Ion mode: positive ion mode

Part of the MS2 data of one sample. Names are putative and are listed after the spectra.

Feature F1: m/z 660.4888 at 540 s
# above 50% of base peak
103.075 [C5H11O2+]; 117.091 [C6H13O2+]
# 15-50%
101.059 [C5H9O2+]; 115.075 [C6H11O2+]; 161.117 [C8H17O3+]; 175.133 [C9H19O3+]; 219.158 [C11H23O4+]
# below 15%
81.070 [C6H9+]; 87.044 [C4H7O2+]; 95.085 [C7H11+]; 99.080 [C6H11O+]; 101.096; 104.106; 184.073; 233.174 [C12H25O4+]; 447.345
Feature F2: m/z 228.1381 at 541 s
# above 50% of base peak
228.138 [C15H18NO+ (precursor)]
# below 15%
81.070 [C6H9+]; 83.085 [C6H11+]; 84.959; 88.075 [C4H10NO+]; 91.054 [C7H7+]; 93.070 [C7H9+]; 95.049 [C6H7O+]; 95.085 [C7H11+]; 97.101 [C7H13+]; 104.946; 106.949; 107.086 [C8H11+]; 109.101 [C8H13+]; 116.951; 119.085 [C9H11+]; 123.117 [C9H15+]; 127.075; 128.949; 133.101 [C10H13+ (loss of C5H5NO)]; 135.116 [C10H15+ (loss of C5H3NO)]; 137.096 [C9H13O+ (loss of C6H5N)]; 147.116 [C11H15+ (loss of C4H3NO)]; 151.148; 163.940; 163.964; 166.825; 172.106; 175.148; 181.951; 193.157; 224.751
Feature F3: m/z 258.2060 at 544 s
# above 50% of base peak
223.169 [C14H23O2+ (loss of H2O + NH3)]; 226.180 [C13H24NO2+ (loss of CH4O)]
# 15-50%
95.085 [C7H11+]; 107.085 [C8H11+]; 121.101 [C9H13+]; 147.116 [C11H15+]; 163.148 [C12H19+ (loss of C2H9NO3)]; 180.174 [C12H22N+ (loss of C2H6O3)]; 187.148 [C14H19+ (loss of H9NO3)]; 205.159 [C14H21O+ (loss of 2 H2O + NH3)]; 241.179 [C14H25O3+ (loss of NH3)]
# below 15%
81.070 [C6H9+]; 83.085 [C6H11+]; 85.065; 93.070 [C7H9+]; 97.065 [C6H9O+]; 97.101 [C7H13+]; 99.080; 105.070; 108.089; 109.101 [C8H13+]; 119.085 [C9H11+]; 125.096 [C8H13O+]; 131.085 [C10H11+]; 133.101; 135.116 [C10H15+]; 139.112; 141.091; 173.132; 181.158 [C12H21O+ (loss of C2H7NO2)]; 198.222; 208.170 [C13H22NO+ (loss of CH6O2)]; 209.153; 223.134; 226.122; 241.142
Feature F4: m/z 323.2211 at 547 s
# above 50% of base peak
121.101 [C9H13+]; 133.101 [C10H13+]; 147.117 [C11H15+]; 213.163 [C16H21+]; 231.174; 323.220 [C19H31O4+ (precursor)]
# 15-50%
79.054 [C6H7+]; 81.070 [C6H9+]; 91.054 [C7H7+]; 93.070 [C7H9+]; 95.085 [C7H11+]; 105.070 [C8H9+]; 107.085 [C8H11+]; 119.085 [C9H11+]; 131.085 [C10H11+]; 135.117 [C10H15+]; 145.101 [C11H13+]; 157.101 [C12H13+]; 171.117 [C13H15+]; 189.163 [C14H21+]; 203.179 [C15H23+]
# below 15%
85.065 [C5H9O+]; 99.080 [C6H11O+]; 109.101 [C8H13+]; 117.070 [C9H9+]; 129.070 [C10H9+]; 135.080; 143.085 [C11H11+]; 149.096; 149.132 [C11H17+]; 159.117 [C12H15+]; 185.132; 187.148 [C14H19+]; 203.143; 249.184; 305.209
Feature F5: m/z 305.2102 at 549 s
# above 50% of base peak
107.085 [C8H11+]; 109.065 [C7H9O+]; 195.101 [C11H15O3+]; 205.122 [C13H17O2+]; 245.153 [C16H21O2+ (loss of C3H8O)]; 287.163; 305.209 [C19H29O3+ (precursor)]
# 15-50%
81.070 [C6H9+]; 83.049 [C5H7O+]; 93.070 [C7H9+]; 95.085 [C7H11+]; 105.070 [C8H9+]; 109.101 [C8H13+]; 119.085 [C9H11+]; 121.101 [C9H13+]; 131.085 [C10H11+]; 133.101 [C10H13+]; 135.080 [C9H11O+]; 145.101 [C11H13+]; 147.080 [C10H11O+]; 147.117 [C11H15+]; 149.096 [C10H13O+]; 151.075 [C9H11O2+]; 153.090 [C9H13O2+]; 157.101 [C12H13+]; 159.117 [C12H15+]; 161.096 [C11H13O+]; 163.075 [C10H11O2+]; 171.116 [C13H15+]; 203.106 [C13H15O2+]; 219.137 [C14H19O2+ (loss of C5H10O)]; 227.143 [C16H19O+ (loss of C3H10O2)]; 247.133 [C15H19O3+ (loss of C4H10)]; 259.169 [C17H23O2+ (loss of C2H6O)]; 269.153; 287.199
Feature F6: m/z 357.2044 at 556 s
# above 50% of base peak
357.204 [C22H29O4+ (precursor)]
# below 15%
81.070 [C6H9+]; 85.065 [C5H9O+]; 93.070 [C7H9+]; 95.049 [C6H7O+]; 95.085 [C7H11+]; 97.064 [C6H9O+]; 105.069 [C8H9+]; 107.085 [C8H11+]; 109.065 [C7H9O+]; 109.101 [C8H13+]; 113.096 [C7H13O+]; 119.085 [C9H11+]; 121.101 [C9H13+]; 123.080 [C8H11O+]; 133.101 [C10H13+]; 135.080 [C9H11O+]; 145.101 [C11H13+]; 147.080 [C10H11O+]; 147.117 [C11H15+]; 149.096 [C10H13O+]; 155.106 [C9H15O2+]; 157.101 [C12H13+]; 159.117 [C12H15+]; 161.096 [C11H13O+]; 173.096 [C12H13O+]; 173.132 [C13H17+]; 187.111 [C13H15O+]; 195.116 [C15H15+]; 209.132 [C16H17+]; 297.184 [C20H25O2+ (loss of C2H4O2)]; 311.116; 311.199 [C21H27O2+ (loss of CH2O2)]; 316.189; 339.159; 339.194 [C22H27O3+ (loss of H2O)]
Feature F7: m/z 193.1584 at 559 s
# above 50% of base peak
133.101 [C10H13+ (loss of C3H8O)]; 175.148 [C13H19+ (loss of H2O)]; 193.158 [C13H21O+ (precursor)]
# 15-50%
81.070 [C6H9+]; 93.070 [C7H9+]; 95.085 [C7H11+ (loss of C6H10O)]; 105.070 [C8H9+ (loss of C5H12O)]; 107.085 [C8H11+ (loss of C5H10O)]; 109.101 [C8H13+ (loss of C5H8O)]; 119.085 [C9H11+ (loss of C4H10O)]; 135.117 [C10H15+ (loss of C3H6O)]; 147.117 [C11H15+ (loss of C2H6O)]; 149.132 [C11H17+ (loss of C2H4O)]
# below 15%
79.054 [C6H7+]; 83.049 [C5H7O+]; 85.065 [C5H9O+]; 91.054 [C7H7+]; 95.049 [C6H7O+ (loss of C7H14)]; 97.065 [C6H9O+ (loss of C7H12)]; 109.065 [C7H9O+ (loss of C6H12)]; 111.080 [C7H11O+ (loss of C6H10)]; 121.101 [C9H13+ (loss of C4H8O)]; 123.080 [C8H11O+ (loss of C5H10)]; 129.020; 131.085; 133.064; 135.080 [C9H11O+ (loss of C4H10)]; 137.060; 137.096 [C9H13O+ (loss of C4H8)]; 147.080; 149.096; 151.075; 151.112 [C10H15O+ (loss of C3H6)]; 165.127 [C11H17O+ (loss of C2H4)]; 175.075; 175.112
Feature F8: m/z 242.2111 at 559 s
# above 50% of base peak
242.211 [C14H28NO2+ (precursor)]
# 15-50%
95.085 [C7H11+]; 210.185 [C13H24NO+ (loss of CH4O)]
# below 15%
79.054 [C6H7+]; 81.070 [C6H9+]; 83.085 [C6H11+]; 84.081 [C5H10N+]; 85.065 [C5H9O+]; 91.054 [C7H7+]; 93.070 [C7H9+]; 97.065 [C6H9O+]; 97.101 [C7H13+]; 99.080 [C6H11O+]; 100.075 [C5H10NO+]; 105.070 [C8H9+]; 107.086 [C8H11+]; 109.065 [C7H9O+]; 109.101 [C8H13+]; 111.080 [C7H11O+]; 114.091 [C6H12NO+]; 119.085 [C9H11+]; 121.101 [C9H13+]; 123.080 [C8H11O+]; 123.116 [C9H15+]; 133.101 [C10H13+]; 135.117; 137.096; 147.117 [C11H15+ (loss of C3H13NO2)]; 148.112; 149.132 [C11H17+ (loss of C3H11NO2)]; 175.148 [C13H19+ (loss of CH9NO2)]; 177.979; 192.174 [C13H22N+ (loss of CH6O2)]; 193.158 [C13H21O+ (loss of CH7NO)]; 225.185 [C14H25O2+ (loss of NH3)]
Feature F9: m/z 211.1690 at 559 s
# above 50% of base peak
81.070 [C6H9+]; 95.085 [C7H11+]; 109.101 [C8H13+]; 119.085; 133.101 [C10H13+ (loss of C3H10O2)]; 175.148 [C13H19+ (loss of 2 H2O)]
# 15-50%
79.054 [C6H7+]; 83.086 [C6H11+]; 93.070 [C7H9+]; 97.065 [C6H9O+]; 97.101 [C7H13+]; 105.070 [C8H9+]; 107.085 [C8H11+]; 109.065 [C7H9O+]; 121.101 [C9H13+ (loss of C4H10O2)]; 123.080 [C8H11O+ (loss of C5H12O)]; 125.096 [C8H13O+ (loss of C5H10O)]; 135.117 [C10H15+ (loss of C3H8O2)]; 137.096 [C9H13O+ (loss of C4H10O)]; 147.117 [C11H15+ (loss of C2H8O2)]; 151.112 [C10H15O+ (loss of C3H8O)]; 151.148 [C11H19+ (loss of C2H4O2)]; 169.101; 193.122; 193.159 [C13H21O+ (loss of H2O)]; 211.169 [C13H23O2+ (precursor)]
# below 15%
83.049 [C5H7O+]; 85.065 [C5H9O+]; 91.054 [C7H7+]; 95.049 [C6H7O+]; 99.044 [C5H7O2+]; 99.080 [C6H11O+]; 111.080 [C7H11O+]; 123.116 [C9H15+ (loss of C4H8O2)]; 135.080; 151.075
Feature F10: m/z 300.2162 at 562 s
# above 50% of base peak
170.154 [C10H20NO+]; 216.159 [C11H22NO3+ (loss of C5H8O)]
# 15-50%
153.127 [C10H17O+]; 254.211 [C15H28NO2+ (loss of CH2O2)]
# below 15%
81.070; 85.065 [C5H9O+]; 93.070; 95.085 [C7H11+]; 97.065; 98.096 [C6H12N+]; 102.091; 109.101; 111.080 [C7H11O+]; 135.117 [C10H15+]; 141.127 [C9H17O+]; 142.086 [C7H12NO2+]; 152.143 [C10H18N+]; 153.091 [C9H13O2+]; 198.149 [C11H20NO2+]; 247.169; 265.179 [C16H25O3+ (loss of H2O + NH3)]; 282.209
Feature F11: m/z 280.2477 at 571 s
# above 50% of base peak
89.060; 151.096 [C6H15O4+]
# 15-50%
133.086; 263.221 [C14H31O4+ (loss of NH3)]
# below 15%
107.070 [C4H11O3+]; 201.184 [C12H25O2+ (loss of C2H9NO2)]
Feature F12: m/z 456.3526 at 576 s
# above 50% of base peak
89.060 [C4H9O2+]; 133.086 [C6H13O3+]
# 15-50%
177.112 [C8H17O4+]; 439.325 [C22H47O8+ (loss of NH3)]
# below 15%
81.070 [C6H9+]; 83.086 [C6H11+]; 85.065 [C5H9O+]; 87.044; 91.054 [C7H7+]; 93.070 [C7H9+]; 95.049 [C6H7O+]; 95.085 [C7H11+]; 96.081; 97.065 [C6H9O+]; 105.070 [C8H9+]; 107.085 [C8H11+]; 109.065 [C7H9O+]; 109.101 [C8H13+]; 111.080 [C7H11O+]; 113.059 [C6H9O2+]; 119.085 [C9H11+]; 121.101 [C9H13+]; 123.117 [C9H15+]; 125.096; 131.085 [C10H11+]; 145.101 [C11H13+]; 149.096 [C10H13O+]; 159.117 [C12H15+]; 171.116; 201.185 [C12H25O2+]; 245.211 [C14H29O3+]; 327.199; 415.209; 421.236
Feature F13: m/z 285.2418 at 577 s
# above 50% of base peak
285.242 [C17H33O3+ (precursor)]
# 15-50%
81.070 [C6H9+]; 85.101 [C6H13+]; 95.085 [C7H11+]; 109.101 [C8H13+]
# below 15%
83.085 [C6H11+]; 85.065 [C5H9O+]; 89.059; 93.070 [C7H9+]; 97.101 [C7H13+]; 103.075 [C5H11O2+]; 105.070 [C8H9+]; 107.085 [C8H11+]; 111.117 [C8H15+]; 119.085 [C9H11+]; 121.101 [C9H13+]; 123.117 [C9H15+]; 131.085 [C10H11+]; 133.101 [C10H13+]; 137.132 [C10H17+]; 143.085; 145.101 [C11H13+]; 147.117 [C11H15+]; 157.101; 161.096; 171.116; 175.015; 183.116; 197.132; 211.148; 211.205 [C14H27O+ (loss of C3H6O2)]; 225.127; 229.216 [C14H29O2+ (loss of C3H4O)]; 243.137; 267.136; 267.173
Feature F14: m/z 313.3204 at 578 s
# above 50% of base peak
172.169 [C10H22NO+]; 313.320 [C19H41N2O+ (precursor)]
# 15-50%
142.159 [C9H20N+]
# below 15%
81.070 [C6H9+]; 83.049; 83.085 [C6H11+]; 93.070 [C7H9+]; 95.049; 95.085 [C7H11+]; 97.064 [C6H9O+]; 105.069 [C8H9+]; 107.085 [C8H11+]; 109.065 [C7H9O+]; 109.101 [C8H13+]; 119.085 [C9H11+]; 121.101 [C9H13+]; 123.117 [C9H15+]; 125.096 [C8H13O+]; 130.159; 133.101 [C10H13+]; 135.117 [C10H15+]; 143.085; 145.101; 147.116; 157.101; 159.117; 161.096; 171.116; 183.116; 184.169 [C11H22NO+]; 197.096; 253.159; 267.173; 277.215; 295.168; 295.226
Feature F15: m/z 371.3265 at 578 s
# above 50% of base peak
268.263 [C17H34NO+]
# below 15%
81.070; 95.085 [C7H11+]; 107.086; 109.101 [C8H13+]; 121.101; 147.116; 291.159; 353.211
Feature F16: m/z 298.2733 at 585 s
# above 50% of base peak
137.096 [C9H13O+]
# 15-50%
179.106; 280.263 [C18H34NO+ (loss of H2O)]
# below 15%
81.070; 95.085 [C7H11+]; 141.054; 197.117; 250.252
Feature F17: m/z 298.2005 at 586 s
# above 50% of base peak
137.096 [C9H13O+]
# 15-50%
179.106 [C11H15O2+]
# below 15%
141.054 [C7H9O3+]; 197.117 [C11H17O3+]; 280.263
Feature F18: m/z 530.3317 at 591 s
# above 50% of base peak
81.070 [C6H9+]; 93.070 [C7H9+]; 95.085 [C7H11+]; 105.070 [C8H9+]; 107.085 [C8H11+]; 109.101 [C8H13+]; 119.085 [C9H11+]; 121.101 [C9H13+]; 133.101 [C10H13+]; 145.101 [C11H13+]; 147.117 [C11H15+]; 159.117 [C12H15+]; 161.132 [C12H17+]; 175.148 [C13H19+]; 241.195 [C18H25+]; 259.205
# 15-50%
79.054 [C6H7+]; 83.086 [C6H11+]; 85.065; 91.054 [C7H7+]; 95.049 [C6H7O+]; 97.065 [C6H9O+]; 109.065 [C7H9O+]; 117.070 [C9H9+]; 121.064 [C8H9O+]; 131.085 [C10H11+]; 135.080 [C9H11O+]; 135.116 [C10H15+]; 143.085 [C11H11+]; 147.080 [C10H11O+]; 149.096 [C10H13O+]; 149.132 [C11H17+]; 163.111 [C11H15O+]; 171.116 [C13H15+]; 173.132 [C13H17+]; 185.133 [C14H17+]

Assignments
F1 (660.4888): Likely formula C32H66O12 ([M+NH4]+, ion C32H70NO12+).
Structure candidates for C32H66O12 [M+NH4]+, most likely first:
  0.08 CC(O)COC(C)COC(C)COC(C)COC(C)COC(C)COC(C)COC(C)COC(C)COC(C)COCCO (in silico)
  0.06 CC(CO)OCC(C)OCC(C)OCC(C)OCC(C)OCC(C)OCC(C)OCC(C)OCC(C)OCC(C)OCCO (in silico)
  0.04 CCOCC(O)COC(C)COC(C)COC(C)COC(C)COC(C)COC(C)COC(C)COC(C)COC(C)CO
  0.82 none of these
F2 (228.1381): The ion is C15H18NO+.
F3 (258.2060): The ion is C14H28NO3+.
F4 (323.2211): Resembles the [M+H]+ spectrum of Dihydrotestosterone (CC12CCC3C(CCC4CC(=O)CCC43C)C1CCC2O, m/z 291.2319); the precursor differs by +O2. That gives C19H30O4 ([M+H]+). Treat the relationship as a lead only.
F5 (305.2102): The ion is C19H29O3+.
F6 (357.2044): The ion is best explained as C22H29O4+.
F7 (193.1584): The ion is C13H21O+. Possibly formed in the source.
F8 (242.2111): The ion is C14H28NO2+.
F9 (211.1690): The ion is C13H23O2+.
F10 (300.2162): Likely formula C16H29NO4 ([M+H]+, ion C16H30NO4+). Class: Carboxylic acids and derivatives.
F11 (280.2477): Likely formula C14H30O4 ([M+NH4]+, ion C14H34NO4+). Class: Organooxygen compounds.
Structure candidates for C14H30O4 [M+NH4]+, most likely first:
  0.43 2-[2-(2-octoxyethoxy)ethoxy]ethanol, CCCCCCCCOCCOCCOCCO
  0.57 none of these
F12 (456.3526): Likely formula C22H46O8 ([M+NH4]+, ion C22H50NO8+). Class: Organooxygen compounds.
Structure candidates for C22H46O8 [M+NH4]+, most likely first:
  0.50 CCCCCCCCOCCOCCOCCOCCOCCOCCOCCO
  0.07 CCCCC(CC)COCCOCCOCCOCCOCCOCCOCCO
  0.43 none of these
F13 (285.2418): The ion is C17H33O3+. Possibly formed in the source.
F14 (313.3204): Likely formula C19H40N2O ([M+H]+, ion C19H41N2O+). Class: Carboxylic acids and derivatives.
F15 (371.3265): The ion is C21H43N2O3+.
F16 (298.2733): Likely formula C18H35NO2 ([M+H]+, ion C18H36NO2+).
F17 (298.2005): Likely formula C16H24O4 ([M+NH4]+, ion C16H28NO4+).
F18 (530.3317): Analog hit: a known compound | C=C1C(OC2OC(CO)C(O)C(O)C2O)CC2C(C)(C)C(O)CCC2(C)C1CCC(C)=CCO | [M+NH4]+ | delta +27.9949 | +CO. That gives C27H44O9 ([M+NH4]+). The formula is firmer than the structure.
